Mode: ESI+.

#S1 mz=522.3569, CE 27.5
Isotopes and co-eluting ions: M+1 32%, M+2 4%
main peaks: [184.0738 [C5H15NO4P+]; 104.1076 [C5H14NO+]]
other peaks: [86.0971 [C5H12N+]; 504.3459 [C26H51NO6P+ (loss of H2O)]; 522.3564 [precursor]]
Assignment: Level 3: LPC 18:1 | C26H52NO7P | [M+H]+. The chain is known only by its carbons and double bonds. tR 198 s.

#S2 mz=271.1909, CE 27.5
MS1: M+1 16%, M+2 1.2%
main peaks: [71.0864 [C5H11+]; 99.0810 [C6H11O+]; 117.0915 [C6H13O2+]]
other peaks: [271.1908 [precursor]; 177.1490 [C9H21O3+ (loss of C6H6O)]]
Assignment: Composition C15H27O4+; not identified further. Estimated probability 0.97. tR 239 s.
Possible structures (probability): 2,3-dihexanoyl-glycerol, CCCCCC(=O)OCC(CO)OC(=O)CCCCC as [M+H-H2O]+, p=0.12; 3-hexanoyloxyprop-2-enyl hexanoate, CCCCCC(=O)OC=CCOC(=O)CCCCC as [M+H]+, p=0.09; none of these, p=0.79

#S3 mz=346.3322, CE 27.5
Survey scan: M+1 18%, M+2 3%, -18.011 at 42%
main peaks: [346.3319 [precursor]; 298.3112 [C19H40NO+ (loss of CH4O2)]; 80.9486]
other peaks: [122.0817 [C4H12NO3+]; 164.9207; 96.9648; 74.0608 [C3H8NO+]; 90.9772; 107.9673; 328.3220 [C20H42NO2+ (loss of H2O)]; 58.0659 [C3H8N+]; 118.0863 [C5H12NO2+]; 88.0763 [C4H10NO+]; 56.0503 [C3H6N+]]
Assignment: Composition C20H44NO3+; not identified further. Another ion of the same compound would help confirm this. Estimated probability 0.92. tR 184 s.

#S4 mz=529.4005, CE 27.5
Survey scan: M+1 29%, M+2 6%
main peaks: [184.0738 [C9H12O4+•]; 104.1076 [C5H14NO+]]
other peaks: [159.0768 [C6H11N2O3+]; 86.0971 [C5H12N+]; 511.3900 [C32H51N2O3+ (loss of H2O)]; 529.4004 [precursor]]
Assignment: Precursor ion composition C32H53N2O4+; no structure assigned. tR 203 s.

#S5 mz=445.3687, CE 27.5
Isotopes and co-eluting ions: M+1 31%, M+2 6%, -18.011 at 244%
main peaks: [165.0914 [C10H13O2+]; 69.0707 [C5H9+]; 205.1227 [C13H17O2+]; 83.0863 [C6H11+]]
other peaks: [97.1018 [C7H13+]; 191.1071 [C12H15O2+]; 149.0965 [C10H13O+]; 203.1069 [C13H15O2+]; 177.0914 [C11H13O2+]; 81.0707 [C6H9+]; 57.0708 [C4H9+]; 163.1122 [C11H15O+]; 95.0862 [C7H11+]; 427.3576 [C29H47O2+ (loss of H2O)]]
Assignment: Composition C29H49O3+; not identified further. Likely class: Prenol lipids. Estimated probability 1.00. tR 225 s.

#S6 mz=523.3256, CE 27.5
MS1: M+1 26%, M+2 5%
main peaks: [463.3042 [C25H44NaO6+ (loss of C2H4O2)]; 523.3251 [precursor]; 96.9650; 365.2672 [C20H38NaO4+]; 403.2829 [C23H40NaO4+]; 89.0603; 57.0707 [C4H9+]; 381.3007 [C23H41O4+]]
other peaks: [104.1076; 184.0735 [C9H12O4+•]; 71.0863 [C5H11+]; 85.1019 [C6H13+]; 96.9617; 95.0861 [C7H11+]]
Assignment: Ion C27H48NaO8+, likely [M+Na]+ of C27H48O8; structure open. Estimated probability 0.94. tR 255 s.
Possible structures for C27H48O8 [M+Na]+ (probability): 2,3-diacetyloxypropyl 12-acetyloxyoctadecanoate, CCCCCCC(CCCCCCCCCCC(=O)OCC(COC(C)=O)OC(C)=O)OC(C)=O, p=0.19; 1,3-diacetyloxypropan-2-yl 10-acetyloxyoctadecanoate, CCCCCCCCC(CCCCCCCCC(=O)OC(COC(C)=O)COC(C)=O)OC(C)=O, p=0.04; CCCCCCCC(CCCCCCCCCC(=O)OCC(COC(C)=O)OC(C)=O)OC(C)=O, p=0.04; 1,3-diacetyloxypropan-2-yl 12-acetyloxyoctadecanoate, CCCCCCC(CCCCCCCCCCC(=O)OC(COC(C)=O)COC(C)=O)OC(C)=O, p=0.04; 1,3-diacetyloxypropan-2-yl 9-acetyloxyoctadecanoate, CCCCCCCCCC(CCCCCCCC(=O)OC(COC(C)=O)COC(C)=O)OC(C)=O, p=0.04; none of these, p=0.65

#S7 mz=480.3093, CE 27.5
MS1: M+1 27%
main peaks: [339.2900 [C21H39O3+]; 62.0610 [C2H8NO+]]
other peaks: [96.9638; 308.2952 [C20H38NO+]; 57.0707 [C4H9+]; 155.0108 [C3H8O5P+]; 83.0861 [C6H11+]; 81.0706 [C6H9+]; 89.0604 [C4H9O2+]; 95.0862 [C7H11+]; 121.1016 [C9H13+]; 111.1172 [C8H15+]; 97.1017 [C7H13+]; 133.0863 [C6H13O3+]]
Assignment: Lipid: LPE 18:1 (C23H46NO7P, [M+H]+). tR 213 s.

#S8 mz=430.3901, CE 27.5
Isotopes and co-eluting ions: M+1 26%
main peaks: [297.2794 [C19H37O2+]; 174.1493 [C9H20NO2+]; 430.3906 [precursor]; 156.1387 [C9H18NO+]; 311.2949 [C20H39O2+]; 158.9645; 90.9773; 294.8789]
other peaks: [164.9209; 98.0970 [C6H12N+]; 57.0708 [C4H9+]; 226.9519; 71.0863 [C5H11+]; 116.1074 [C6H14NO+]]
Assignment: Ion C25H52NO4+, likely [M+H]+ of C25H51NO4; structure open. Likely class: Fatty Acyls. Estimated probability 0.95. tR 226 s.
Possible structures for C25H51NO4 [M+H]+ (probability): CCCCCCCCCCCCCCCC(=O)OC(C)CN(CC(C)O)CC(C)O (in silico), p=0.13; none of these, p=0.87

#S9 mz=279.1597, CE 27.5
main peaks: [149.0237 [C8H5O3+]; 80.9486; 57.0708 [C4H9+]; 209.0814 [C11H13O4+ (loss of C5H10)]; 164.9209]
other peaks: [191.0705 [C11H11O3+ (loss of C5H12O)]; 101.0602 [C5H9O2+]; 95.0862 [C7H11+]; 81.0706 [C6H9+]; 90.9773; 87.0448 [C4H7O2+]; 121.1016 [C9H13+]; 109.1015 [C8H13+]; 107.0860 [C8H11+]]
Assignment: Ion C16H23O4+, likely [M+H]+ of C16H22O4; structure open. Likely class: Benzene and substituted derivatives. Estimated probability 0.93. tR 224 s.
Possible structures for C16H22O4 [M+H]+ (probability): 2-O-pentan-2-yl 1-O-propyl benzene-1,2-dicarboxylate, CCCOC(=O)c1ccccc1C(=O)OC(C)CCC, p=0.05; Dibutyl phthalate, CCCCOC(=O)c1ccccc1C(=O)OCCCC, p=0.04; Diisobutyl phthalate, CC(C)COC(=O)c1ccccc1C(=O)OCC(C)C, p=0.03; none of these, p=0.88

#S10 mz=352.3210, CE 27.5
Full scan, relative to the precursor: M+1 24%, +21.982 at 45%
main peaks: [95.0862 [C7H11+]; 81.0706 [C6H9+]; 109.1017 [C8H13+]; 335.2950 [C22H39O2+ (loss of NH3)]; 67.0551 [C5H7+]; 123.1173 [C9H15+]; 83.0862 [C6H11+]; 69.0707 [C5H9+]; 137.1328 [C10H17+]; 97.1018 [C7H13+]; 317.2845 [C22H37O+ (loss of H2O + NH3)]]
other peaks: [141.1277 [C9H17O+]; 121.1017 [C9H13+]; 71.0863 [C5H11+]]
Assignment: Composition C22H42NO2+; not identified further. Estimated probability 1.00. tR 204 s.

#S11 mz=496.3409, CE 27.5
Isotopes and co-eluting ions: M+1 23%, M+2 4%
main peaks: [184.0738 [C5H15NO4P+]; 104.1076 [C5H14NO+]]
other peaks: [86.0971 [C5H12N+]; 478.3303 [C24H49NO6P+ (loss of H2O)]; 89.0604; 496.3411 [precursor]; 133.0862]
Assignment: [M+H]+ of LPC 16:0, C24H50NO7P (rule-based lipid annotation). Branching and the place of the chain on the backbone are not determined. tR 201 s.

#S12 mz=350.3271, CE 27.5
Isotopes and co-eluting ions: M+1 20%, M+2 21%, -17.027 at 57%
main peaks: [89.0604; 151.0968 [C6H15O4+]; 66.0774; 133.0864; 57.0707 [C4H9+]; 71.0864 [C5H11+]]
other peaks: [149.1177 [C7H17O3+]; 107.0707 [C4H11O3+]; 85.1020 [C6H13+]; 90.9773; 96.9635; 164.9208; 180.8952; 87.0812 [C5H11O+]]
Assignment: Ion C19H44NO4+, likely [M+NH4]+ of C19H40O4; structure open. Likely class: Organooxygen compounds. Estimated probability 0.91. tR 221 s.
Possible structures for C19H40O4 [M+NH4]+ (probability): 2-[2-(2-tridecoxyethoxy)ethoxy]ethanol, CCCCCCCCCCCCCOCCOCCOCCO, p=0.50; 2-[2-(2-tridecan-2-yloxyethoxy)ethoxy]ethanol, CCCCCCCCCCCC(C)OCCOCCOCCO, p=0.09; none of these, p=0.41

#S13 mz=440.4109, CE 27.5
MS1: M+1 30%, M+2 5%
main peaks: [340.3217 [C21H42NO2+]; 440.4109 [precursor]; 283.2637 [C18H35O2+]; 300.2903 [C18H38NO2+]]
other peaks: [62.0609 [C2H8NO+]; 102.0918 [C5H12NO+]; 85.0654 [C5H9O+]; 123.1174 [C9H15+]]
Assignment: Ion C27H54NO3+, likely [M+H]+ of C27H53NO3; structure open. Likely class: Fatty Acyls. Estimated probability 0.98. tR 228 s.
Possible structures for C27H53NO3 [M+H]+ (probability): CCCCCCCCCCCCCCCC(=O)OCCN1C(C)(C)CC(O)CC1(C)C (in silico), p=0.20; none of these, p=0.80

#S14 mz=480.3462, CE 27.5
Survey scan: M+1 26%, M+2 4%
main peaks: [104.1076 [C5H14NO+]; 480.3462 [precursor]; 86.0971 [C5H12N+]; 184.0738 [C5H15NO4P+]; 181.0264 [C5H10O5P+]; 240.1000 [C8H19NO5P+]]
other peaks: [125.0003 [C2H6O4P+]; 60.0817 [C3H10N+]]
Assignment: Composition C24H51NO6P+; not identified further. Likely class: Glycerophospholipids. Estimated probability 1.00. tR 222 s.

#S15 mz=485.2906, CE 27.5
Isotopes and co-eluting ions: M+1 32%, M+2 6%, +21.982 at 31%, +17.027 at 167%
main peaks: [133.1015 [C10H13+]]
other peaks: [91.0549 [C7H7+]]
Assignment: C29H40O6, [M+H]+: CCCc1ccc(C2OC(C(O)CO)C3OC(c4ccc(CCC)cc4)OC(CCC)C3O2)cc1 or an isomer (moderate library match). tR 188 s.

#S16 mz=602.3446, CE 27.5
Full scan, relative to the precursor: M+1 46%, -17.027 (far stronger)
main peaks: [159.0767 [C6H11N2O3+]; 307.1291 [C15H19N2O5+]]
other peaks: [141.0660 [C6H9N2O2+]; 89.0604; 133.0863; 325.1398 [C15H21N2O6+]; 455.1810; 473.1934 [C24H29N2O8+]; 363.1915; 107.0495 [C7H7O+]; 96.9627]
Assignment: Ion C32H48N3O8+, likely [M+NH4]+ of C32H44N2O8; structure open. Likely class: Carboxylic acids and derivatives. Estimated probability 0.97. tR 210 s.

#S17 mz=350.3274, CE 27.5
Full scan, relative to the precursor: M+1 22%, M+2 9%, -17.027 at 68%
main peaks: [151.0969 [C6H15O4+]; 89.0604; 57.0708 [C4H9+]; 164.9211; 133.0863; 90.9774; 85.1018 [C6H13+]; 71.0863 [C5H11+]; 96.9636; 180.8946; 149.1175 [C7H17O3+]; 107.0707 [C4H11O3+]]
other peaks: [333.2996; 80.9487]
Assignment: Ion C19H44NO4+, likely [M+NH4]+ of C19H40O4; structure open. Likely class: Organooxygen compounds. Estimated probability 0.90. tR 243 s.
Possible structures for C19H40O4 [M+NH4]+ (probability): 2-[2-(2-tridecoxyethoxy)ethoxy]ethanol, CCCCCCCCCCCCCOCCOCCOCCO, p=0.49; 2-[2-(2-tridecan-2-yloxyethoxy)ethoxy]ethanol, CCCCCCCCCCCC(C)OCCOCCOCCO, p=0.05; none of these, p=0.46

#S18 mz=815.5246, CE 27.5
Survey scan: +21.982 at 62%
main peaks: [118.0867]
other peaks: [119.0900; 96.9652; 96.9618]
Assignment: Unassigned. tR 211 s.

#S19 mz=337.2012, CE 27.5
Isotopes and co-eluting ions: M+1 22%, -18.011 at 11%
main peaks: [149.0964 [C10H13O+]; 111.0809 [C7H11O+]; 133.1015 [C10H13+]; 81.0707 [C6H9+]; 153.0913 [C9H13O2+]; 85.0655 [C5H9O+]; 80.9486; 109.0653 [C7H9O+]; 57.0707 [C4H9+]]
other peaks: [127.0758 [C7H11O2+]; 107.0860 [C8H11+]; 93.0704 [C7H9+]; 171.1019 [C9H15O3+]; 67.0550 [C5H7+]]
Assignment: Ion C19H29O5+, likely [M+H]+ of C19H28O5; structure open. Estimated probability 0.91. tR 191 s.

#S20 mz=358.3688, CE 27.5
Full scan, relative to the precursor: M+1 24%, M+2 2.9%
main peaks: [358.3687 [precursor]]
other peaks: [340.3578 [C22H46NO+ (loss of H2O)]; 106.0868; 164.9210; 88.0764; 222.8800; 70.0659]
Assignment: Composition C22H48NO2+; not identified further. Estimated probability 0.98. tR 238 s.

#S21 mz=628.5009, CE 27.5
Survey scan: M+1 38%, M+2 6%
main peaks: [89.0604 [C4H9O2+]; 133.0863 [C6H13O3+]; 71.0863 [C5H11+]; 85.1019 [C6H13+]; 57.0708 [C4H9+]; 149.1176 [C7H17O3+]]
other peaks: [177.1125 [C8H17O4+]; 69.0707 [C5H9+]; 313.2739 [C19H37O3+]; 97.1018 [C7H13+]; 288.9221; 117.0915 [C6H13O2+]; 66.0266; 87.0446 [C4H7O2+]]
Assignment: Ion C32H70NO10+, likely [M+NH4]+ of C32H66O10; structure open. Estimated probability 0.95. tR 242 s.
Possible structures for C32H66O10 [M+NH4]+ (probability): CCCCCCCCCCCCCCOCCOCCOCCOCCOCCOCCOCCOCCOCCO, p=0.50; none of these, p=0.50

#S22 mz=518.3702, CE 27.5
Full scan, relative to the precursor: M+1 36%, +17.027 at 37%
main peaks: [159.0655 [C7H11O4+]; 381.3007 [C23H41O4+]]
other peaks: [96.9633; 265.2530 [C18H33O+]; 95.0862 [C7H11+]; 117.0552 [C5H9O3+]; 61.0293 [C2H5O2+]]
Assignment: Ion C27H52NO8+, likely [M+NH4]+ of C27H48O8; structure open. Estimated probability 0.97. tR 255 s.
Possible structures for C27H48O8 [M+NH4]+ (probability): 2,3-diacetyloxypropyl 12-acetyloxyoctadecanoate, CCCCCCC(CCCCCCCCCCC(=O)OCC(COC(C)=O)OC(C)=O)OC(C)=O, p=0.45; 1,3-diacetyloxypropan-2-yl 12-acetyloxyoctadecanoate, CCCCCCC(CCCCCCCCCCC(=O)OC(COC(C)=O)COC(C)=O)OC(C)=O, p=0.07; CCCCCCCC(CCCCCCCCCC(=O)OCC(COC(C)=O)OC(C)=O)OC(C)=O, p=0.06; 2,3-diacetyloxypropyl 9-acetyloxyoctadecanoate, CCCCCCCCCC(CCCCCCCC(=O)OCC(COC(C)=O)OC(C)=O)OC(C)=O, p=0.04; 1,3-diacetyloxypropan-2-yl 10-acetyloxyoctadecanoate, CCCCCCCCC(CCCCCCCCC(=O)OC(COC(C)=O)COC(C)=O)OC(C)=O, p=0.03; none of these, p=0.35

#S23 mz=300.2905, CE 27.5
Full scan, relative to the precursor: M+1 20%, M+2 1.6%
main peaks: [62.0609 [C2H8NO+]; 300.2903 [precursor]; 164.9209]
other peaks: [283.2638 [C18H35O2+ (loss of NH3)]; 57.0708 [C4H9+]; 104.0711 [C4H10NO2+]; 71.0863 [C5H11+]; 85.1018 [C6H13+]; 95.0862 [C7H11+]; 89.0604]
Assignment: Composition C18H38NO2+; not identified further. Estimated probability 0.99. tR 254 s.

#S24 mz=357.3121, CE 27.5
main peaks: [116.0711 [C5H10NO2+]; 240.2326 [C15H30NO+]; 242.2482 [C15H32NO+]; 90.9773; 220.9349; 118.0867 [C5H12NO2+]; 88.0763 [C4H10NO+]; 357.3112 [precursor]]
other peaks: [96.9624; 81.0705 [C6H9+]; 212.2377 [C14H30N+]]
Assignment: Composition C20H41N2O3+; not identified further. Estimated probability 0.94. tR 232 s.

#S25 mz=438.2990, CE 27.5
main peaks: [266.2848 [C18H36N+]; 89.0604; 133.0863; 284.2954 [C18H38NO+]; 239.1494]
other peaks: [71.0863; 149.1176; 364.2612; 420.2875; 177.1124; 164.9212; 57.0708; 107.0708; 151.0966]
Assignment: [M+H]+ of C21H44NO6P. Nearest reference: LPE O-16:1; the fit is partial. Double-bond position and branching are not determined. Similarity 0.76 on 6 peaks. tR 234 s.

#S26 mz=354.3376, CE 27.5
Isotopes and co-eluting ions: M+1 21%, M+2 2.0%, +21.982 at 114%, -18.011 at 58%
main peaks: [103.0759 [C5H11O2+]; 97.1019 [C7H13+]; 83.0863 [C6H11+]; 69.0707 [C5H9+]; 95.0862 [C7H11+]; 111.1173 [C8H15+]; 65.9556; 81.0707 [C6H9+]; 109.1017 [C8H13+]; 59.0500 [C3H7O+]; 57.0707 [C4H9+]]
other peaks: [91.0579; 319.3000 [C22H39O+ (loss of H2O + NH3)]; 87.0448 [C4H7O2+]]
Assignment: Composition C22H44NO2+; not identified further. Estimated probability 0.99. tR 261 s.

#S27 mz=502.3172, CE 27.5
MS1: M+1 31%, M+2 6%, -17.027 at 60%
main peaks: [133.1015 [C10H13+]; 149.0964 [C10H13O+]; 171.1019 [C9H15O3+]]
other peaks: [153.0913 [C9H13O2+]; 189.1125 [C9H17O4+]; 111.0809; 85.0655 [C5H9O+]; 127.0757; 91.0549 [C7H7+]; 109.0653 [C7H9O+]]
Assignment: Level 3: C29H40O6 | [M+NH4]+ | CCCc1ccc(C2OC(C(O)CO)C3OC(c4ccc(CCC)cc4)OC(CCC)C3O2)cc1 or isomer. Belongs to Benzene and substituted derivatives. tR 188 s.

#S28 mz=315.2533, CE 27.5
main peaks: [139.1120 [C9H15O+]; 203.1281 [C10H19O4+]; 121.1016 [C9H13+]; 193.1227; 135.1172; 81.0706 [C6H9+]; 259.1697]
other peaks: [93.0705 [C7H9+]; 157.1227 [C9H17O2+]; 235.1695; 149.0964 [C10H13O+]; 167.1070 [C10H15O2+]; 233.1540; 107.0861 [C8H11+]]
Assignment: C18H34O4, [M+H]+: Dibutyl sebacate or an isomer (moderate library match). CCCCOC(=O)CCCCCCCCC(=O)OCCCC. Belongs to Lipids and lipid-like molecules > Fatty Acyls. tR 218 s.

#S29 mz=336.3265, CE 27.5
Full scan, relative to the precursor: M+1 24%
main peaks: [95.0862 [C7H11+]; 81.0706 [C6H9+]; 83.0862 [C6H11+]; 109.1017 [C8H13+]; 69.0707 [C5H9+]; 319.3002 [C22H39O+ (loss of NH3)]; 97.1018 [C7H13+]; 123.1173 [C9H15+]; 67.0551 [C5H7+]; 57.0708 [C4H9+]; 301.2895 [C22H37+ (loss of H2O + NH3)]; 121.1016 [C9H13+]; 135.1172 [C10H15+]; 71.0863 [C5H11+]]
Assignment: Composition C22H42NO+; not identified further. Estimated probability 0.99. tR 196 s.

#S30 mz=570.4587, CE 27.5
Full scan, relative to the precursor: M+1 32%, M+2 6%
main peaks: [89.0604 [C4H9O2+]; 133.0863 [C6H13O3+]; 177.1125 [C8H17O4+]; 149.1176 [C7H17O3+]]
other peaks: [107.0708 [C4H11O3+]; 87.0448 [C4H7O2+]; 371.2279 [C16H35O9+]]
Assignment: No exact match. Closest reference: Polidocanol, CCCCCCCCCCCCOCCOCCOCCOCCOCCOCCOCCOCCOCCO ([M+NH4]+ 600.4681), shifted by -30.0106 (-CH2O). (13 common, 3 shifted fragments) So [M+NH4]+ of C29H60O9. The scaffold is a hypothesis. tR 193 s.

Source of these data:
Sample origin: Homo sapiens
Instrument: Thermo Q Exactive Orbitrap
Preparation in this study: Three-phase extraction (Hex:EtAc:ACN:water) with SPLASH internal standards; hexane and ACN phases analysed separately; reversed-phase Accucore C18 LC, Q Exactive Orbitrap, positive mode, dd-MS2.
Extract: acetonitrile phase (polar lipids)
Material: adipose tissue
Clinical group: healthy
Sample: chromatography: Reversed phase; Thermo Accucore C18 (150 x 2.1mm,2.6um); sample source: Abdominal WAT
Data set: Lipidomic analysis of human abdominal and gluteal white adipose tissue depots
